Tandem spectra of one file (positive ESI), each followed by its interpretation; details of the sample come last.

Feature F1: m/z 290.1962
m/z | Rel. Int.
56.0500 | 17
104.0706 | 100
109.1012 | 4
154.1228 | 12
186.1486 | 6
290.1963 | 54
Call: The ion is best explained as C14H28NO5+. Observed at 3.1 min.
Assigned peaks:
- 56.0500 = C3H6N+
- 104.0706 = C4H10NO2+
- 109.1012 = C8H13+
- 154.1228 = C9H16NO+
- 186.1486 = C10H20NO2+
- 290.1963 = precursor

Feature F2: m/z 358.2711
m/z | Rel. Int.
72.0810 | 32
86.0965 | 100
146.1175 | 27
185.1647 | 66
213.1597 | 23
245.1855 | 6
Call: C18H36N3O4+; most likely C18H35N3O4 as [M+H]+. No structure assigned. Estimated probability 0.99. Observed at 3.5 min.
Assigned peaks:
- 72.0810 = C4H10N+
- 86.0965 = C5H12N+
- 146.1175 = C7H16NO2+
- 185.1647 = C10H21N2O+
- 213.1597 = C11H21N2O2+
- 245.1855 = C12H25N2O3+

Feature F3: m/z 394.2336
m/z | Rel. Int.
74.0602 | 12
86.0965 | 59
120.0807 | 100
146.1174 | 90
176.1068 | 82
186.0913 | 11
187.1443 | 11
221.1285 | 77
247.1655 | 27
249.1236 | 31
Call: C20H32N3O5+; most likely C20H31N3O5 as [M+H]+. No structure assigned. Likely class: Polypeptides. Estimated probability 1.00. Observed at 3.5 min.
Candidates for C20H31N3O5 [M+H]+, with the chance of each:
- COC(=O)C(CC(C)C)NC(=O)C(NC(=O)C(N)Cc1ccccc1)C(C)O (in silico): 9%
- CCC(C)C(NC(=O)C(NC(=O)C(N)Cc1ccccc1)C(C)O)C(=O)OC (in silico): 5%
- none of these: 86%
Assigned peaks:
- 74.0602 = C3H8NO+
- 86.0965 = C5H12N+
- 120.0807 = C8H10N+
- 146.1174 = C7H16NO2+
- 176.1068 = C11H14NO+
- 186.0913 = C12H12NO+
- 187.1443 = C9H19N2O2+
- 221.1285 = C12H17N2O2+
- 247.1655 = C11H23N2O4+
- 249.1236 = C13H17N2O3+

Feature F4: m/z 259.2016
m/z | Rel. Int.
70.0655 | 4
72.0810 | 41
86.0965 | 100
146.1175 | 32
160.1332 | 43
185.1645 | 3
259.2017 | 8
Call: C13H27N2O3+; most likely C13H26N2O3 as [M+H]+. No structure assigned. Likely class: Carboxylic acids and derivatives. Estimated probability 0.99. Observed at 3.2 min.
Candidates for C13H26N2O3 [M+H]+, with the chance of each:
- CCOC(=O)C(NC(=O)C(N)C(C)C)C(C)CC (in silico): 13%
- none of these: 87%
Assigned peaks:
- 70.0655 = C4H8N+
- 72.0810 = C4H10N+
- 86.0965 = C5H12N+
- 146.1175 = C7H16NO2+
- 160.1332 = C8H18NO2+
- 259.2017 = precursor

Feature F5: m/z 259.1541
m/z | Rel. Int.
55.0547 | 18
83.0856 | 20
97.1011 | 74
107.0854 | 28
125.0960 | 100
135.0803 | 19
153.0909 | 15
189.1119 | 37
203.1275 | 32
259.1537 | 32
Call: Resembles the [M+H]+ spectrum of Diethyl 2-methyl-3-oxosuccinate (CCOC(=O)C(=O)C(C)C(=O)OCC, m/z 203.0914); the precursor differs by +C4H8. Formula C13H22O5, [M+H]+. The link is tentative. Observed at 3.7 min.
Assigned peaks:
- 55.0547 = C4H7+
- 83.0856 = C6H11+
- 97.1011 = C7H13+
- 107.0854 = C8H11+
- 125.0960 = C8H13O+
- 135.0803 = C9H11O+
- 153.0909 = C9H13O2+
- 203.1275 = C10H19O4+
- 259.1537 = precursor

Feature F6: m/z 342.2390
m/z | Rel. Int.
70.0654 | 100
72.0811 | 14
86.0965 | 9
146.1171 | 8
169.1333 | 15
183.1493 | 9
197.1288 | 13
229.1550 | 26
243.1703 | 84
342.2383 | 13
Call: C17H32N3O4+; most likely C17H31N3O4 as [M+H]+. No structure assigned. Estimated probability 0.99. Observed at 3.0 min.
Assigned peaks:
- 70.0654 = C4H8N+
- 72.0811 = C4H10N+
- 86.0965 = C5H12N+
- 146.1171 = C7H16NO2+
- 169.1333 = C9H17N2O+
- 183.1493 = C10H19N2O+
- 197.1288 = C10H17N2O2+
- 229.1550 = C11H21N2O3+
- 243.1703 = C12H23N2O3+
- 342.2383 = precursor

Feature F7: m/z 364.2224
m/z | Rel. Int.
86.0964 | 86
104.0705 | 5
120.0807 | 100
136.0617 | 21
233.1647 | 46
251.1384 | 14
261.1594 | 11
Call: C19H30N3O4+; most likely C19H29N3O4 as [M+H]+. No structure assigned. Estimated probability 0.96. Observed at 3.0 min.
Assigned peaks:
- 86.0964 = C5H12N+
- 104.0705 = C4H10NO2+
- 120.0807 = C8H10N+
- 233.1647 = C14H21N2O+
- 251.1384 = C13H19N2O3+
- 261.1594 = C15H21N2O2+

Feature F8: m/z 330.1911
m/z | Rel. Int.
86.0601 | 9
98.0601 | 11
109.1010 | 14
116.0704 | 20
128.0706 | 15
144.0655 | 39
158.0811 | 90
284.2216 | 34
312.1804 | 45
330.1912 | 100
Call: Ion formula C16H28NO6+; adduct and structure open. Estimated probability 0.97. Observed at 3.7 min.
Assigned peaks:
- 86.0601 = C4H8NO+
- 98.0601 = C5H8NO+
- 109.1010 = C8H13+
- 116.0704 = C5H10NO2+
- 128.0706 = C6H10NO2+
- 144.0655 = C6H10NO3+
- 158.0811 = C7H12NO3+
- 312.1804 = C16H26NO5+
- 330.1912 = precursor

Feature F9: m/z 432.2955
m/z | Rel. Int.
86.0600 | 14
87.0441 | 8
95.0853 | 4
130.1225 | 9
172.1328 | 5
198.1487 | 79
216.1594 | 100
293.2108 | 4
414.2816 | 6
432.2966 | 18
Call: Ion formula probably C22H42NO7+. Estimated probability 0.90. Observed at 3.7 min.
Assigned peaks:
- 86.0600 = C4H8NO+
- 87.0441 = C4H7O2+
- 130.1225 = C7H16NO+
- 172.1328 = C9H18NO2+
- 198.1487 = C11H20NO2+
- 216.1594 = C11H22NO3+
- 432.2966 = precursor

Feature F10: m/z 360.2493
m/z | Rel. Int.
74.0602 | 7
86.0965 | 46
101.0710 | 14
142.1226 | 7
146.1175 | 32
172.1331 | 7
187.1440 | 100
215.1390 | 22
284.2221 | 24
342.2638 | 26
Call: C17H34N3O5+; most likely C17H33N3O5 as [M+H]+. No structure assigned. Estimated probability 0.99. Observed at 3.3 min.
Assigned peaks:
- 74.0602 = C3H8NO+
- 86.0965 = C5H12N+
- 101.0710 = C4H9N2O+
- 142.1226 = C8H16NO+
- 146.1175 = C7H16NO2+
- 172.1331 = C9H18NO2+
- 187.1440 = C9H19N2O2+
- 215.1390 = C10H19N2O3+
- 284.2221 = C16H30NO3+

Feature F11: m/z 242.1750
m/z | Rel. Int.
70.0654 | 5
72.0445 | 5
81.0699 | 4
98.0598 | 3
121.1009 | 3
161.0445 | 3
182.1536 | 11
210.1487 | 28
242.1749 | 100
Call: Ion formula C13H24NO3+; adduct and structure open. Estimated probability 0.99. Observed at 3.0 min.
Assigned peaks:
- 70.0654 = C4H8N+
- 72.0445 = C3H6NO+
- 81.0699 = C6H9+
- 98.0598 = C5H8NO+
- 182.1536 = C11H20NO+
- 210.1487 = C12H20NO2+
- 242.1749 = precursor

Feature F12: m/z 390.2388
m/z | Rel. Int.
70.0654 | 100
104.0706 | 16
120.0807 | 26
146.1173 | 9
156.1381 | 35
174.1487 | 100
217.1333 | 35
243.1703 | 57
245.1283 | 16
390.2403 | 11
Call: C21H32N3O4+; most likely C21H31N3O4 as [M+H]+. No structure assigned. Estimated probability 0.98. Observed at 3.7 min.
Candidates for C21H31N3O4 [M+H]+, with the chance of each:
- COC(=O)C(CC(C)C)NC(=O)C1CCCN1C(=O)C(N)Cc1ccccc1 (in silico): 12%
- CCC(C)C(NC(=O)C1CCCN1C(=O)C(N)Cc1ccccc1)C(=O)OC (in silico): 6%
- none of these: 82%
Assigned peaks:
- 70.0654 = C4H8N+
- 104.0706 = C4H10NO2+
- 120.0807 = C8H10N+
- 146.1173 = C7H16NO2+
- 156.1381 = C9H18NO+
- 174.1487 = C9H20NO2+
- 217.1333 = C13H17N2O+
- 243.1703 = C12H23N2O3+
- 245.1283 = C14H17N2O2+
- 390.2403 = precursor

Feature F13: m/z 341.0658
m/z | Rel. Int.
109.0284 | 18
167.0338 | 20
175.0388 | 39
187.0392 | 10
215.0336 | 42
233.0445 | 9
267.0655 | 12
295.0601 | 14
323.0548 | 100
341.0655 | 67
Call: Ion formula C18H13O7+; adduct and structure open. Estimated probability 1.00. Observed at 3.1 min.
Assigned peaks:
- 109.0284 = C6H5O2+
- 167.0338 = C8H7O4+
- 175.0388 = C10H7O3+
- 187.0392 = C11H7O3+
- 215.0336 = C12H7O4+
- 233.0445 = C12H9O5+
- 267.0655 = C16H11O4+
- 295.0601 = C17H11O5+
- 323.0548 = C18H11O6+
- 341.0655 = precursor

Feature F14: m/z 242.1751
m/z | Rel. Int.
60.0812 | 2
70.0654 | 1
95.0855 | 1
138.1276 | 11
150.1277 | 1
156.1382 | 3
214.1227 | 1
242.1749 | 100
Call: Ion formula C13H24NO3+; adduct and structure open. Estimated probability 0.99. Observed at 3.7 min.
Candidates, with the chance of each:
- CC(C)(O)C(=O)OC1CC2CCC(C1)[N+]2(C)C as [M]+ (in silico): 10%
- CC(O)CC(=O)OC12CCCC(C(C)C1)N2C as [M+H]+: 3%
- none of these: 87%
Assigned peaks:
- 60.0812 = C3H10N+
- 70.0654 = C4H8N+
- 95.0855 = C7H11+
- 138.1276 = C9H16N+
- 150.1277 = C10H16N+
- 156.1382 = C9H18NO+
- 242.1749 = precursor

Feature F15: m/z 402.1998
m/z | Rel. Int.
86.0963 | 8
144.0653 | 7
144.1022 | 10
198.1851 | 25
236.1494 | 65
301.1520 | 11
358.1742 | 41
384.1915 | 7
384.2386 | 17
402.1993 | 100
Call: C19H29N3NaO5+; most likely C19H29N3O5 as [M+Na]+. No structure assigned. Estimated probability 0.97. Observed at 3.1 min.
Candidates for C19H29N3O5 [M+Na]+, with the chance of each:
- COC(=O)C(Cc1ccccc1)NC(=O)C(NC(=O)C(N)C(C)O)C(C)C (in silico): 17%
- none of these: 83%
Assigned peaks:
- 86.0963 = C5H12N+
- 144.0653 = C6H10NO3+
- 144.1022 = C7H14NO2+
- 198.1851 = C12H24NO+
- 236.1494 = C10H22NO5+
- 301.1520 = C15H22N2NaO3+
- 358.1742 = C17H25N3NaO4+
- 402.1993 = precursor

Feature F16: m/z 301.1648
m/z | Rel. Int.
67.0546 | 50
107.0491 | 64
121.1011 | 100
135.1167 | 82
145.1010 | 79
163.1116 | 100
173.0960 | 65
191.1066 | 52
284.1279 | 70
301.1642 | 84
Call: Ion formula C15H25O6+; adduct and structure open. Estimated probability 0.99. Observed at 3.1 min.
Assigned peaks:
- 67.0546 = C5H7+
- 107.0491 = C7H7O+
- 163.1116 = C11H15O+
- 173.0960 = C12H13O+
- 191.1066 = C12H15O2+
- 301.1642 = precursor

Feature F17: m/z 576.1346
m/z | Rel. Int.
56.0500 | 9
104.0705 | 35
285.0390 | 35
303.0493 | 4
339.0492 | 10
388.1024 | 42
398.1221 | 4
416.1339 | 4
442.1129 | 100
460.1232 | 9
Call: Level 4: C26H26NO14+. Observed at 3.5 min.
Assigned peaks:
- 285.0390 = C15H9O6+
- 303.0493 = C15H11O7+
- 339.0492 = C18H11O7+
- 388.1024 = C19H18NO8+
- 416.1339 = C21H22NO8+
- 442.1129 = C22H20NO9+
- 460.1232 = C22H22NO10+

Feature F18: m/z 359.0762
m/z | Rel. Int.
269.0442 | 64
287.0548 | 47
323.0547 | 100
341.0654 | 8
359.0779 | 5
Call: Ion formula C18H15O8+; adduct and structure open. Estimated probability 1.00. Observed at 3.4 min.
Assigned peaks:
- 269.0442 = C15H9O5+
- 287.0548 = C15H11O6+
- 323.0547 = C18H11O6+
- 341.0654 = C18H13O7+
- 359.0779 = precursor

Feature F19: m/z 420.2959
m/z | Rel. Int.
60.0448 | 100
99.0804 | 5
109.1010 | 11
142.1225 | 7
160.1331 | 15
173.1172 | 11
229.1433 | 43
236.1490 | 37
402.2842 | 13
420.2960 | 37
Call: Level 4: C21H41NO7 | [M+H]+. Observed at 3.6 min.
Assigned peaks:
- 60.0448 = C2H6NO+
- 99.0804 = C6H11O+
- 109.1010 = C8H13+
- 142.1225 = C8H16NO+
- 160.1331 = C8H18NO2+
- 173.1172 = C9H17O3+
- 229.1433 = C12H21O4+
- 236.1490 = C10H22NO5+
- 402.2842 = C21H40NO6+
- 420.2960 = precursor

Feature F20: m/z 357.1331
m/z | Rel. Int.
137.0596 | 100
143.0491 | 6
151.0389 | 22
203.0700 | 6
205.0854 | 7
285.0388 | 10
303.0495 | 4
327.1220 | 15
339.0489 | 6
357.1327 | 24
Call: Ion formula C20H21O6+; adduct and structure open. Estimated probability 1.00. Observed at 3.4 min.
Candidates, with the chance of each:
- Pluviatilol, COc1cc(C2OCC3C(c4ccc5c(c4)OCO5)OCC23)ccc1O as [M+H]+: 30%
- 6-hydroxypinoresinol, COc1cc(C2OCC3C2COC3(O)c2ccc(O)c(OC)c2)ccc1O as [M+H-H2O]+: 22%
- 4alpha-hydroxypinoresinol, COc1cc(C2OC(O)C3C(c4ccc(O)c(OC)c4)OCC23)ccc1O as [M+H-H2O]+: 8%
- COc1cc(C2OCC3(OC3c3ccc(O)c(OC)c3)C2CO)ccc1O as [M+H-H2O]+: 5%
- none of these: 35%
Assigned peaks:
- 137.0596 = C8H9O2+
- 143.0491 = C10H7O+
- 151.0389 = C8H7O3+
- 203.0700 = C12H11O3+
- 205.0854 = C12H13O3+
- 285.0388 = C15H9O6+
- 327.1220 = C19H19O5+
- 357.1327 = precursor

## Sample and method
Source given for the study: environmental samples
MS platform: Q Exactive
This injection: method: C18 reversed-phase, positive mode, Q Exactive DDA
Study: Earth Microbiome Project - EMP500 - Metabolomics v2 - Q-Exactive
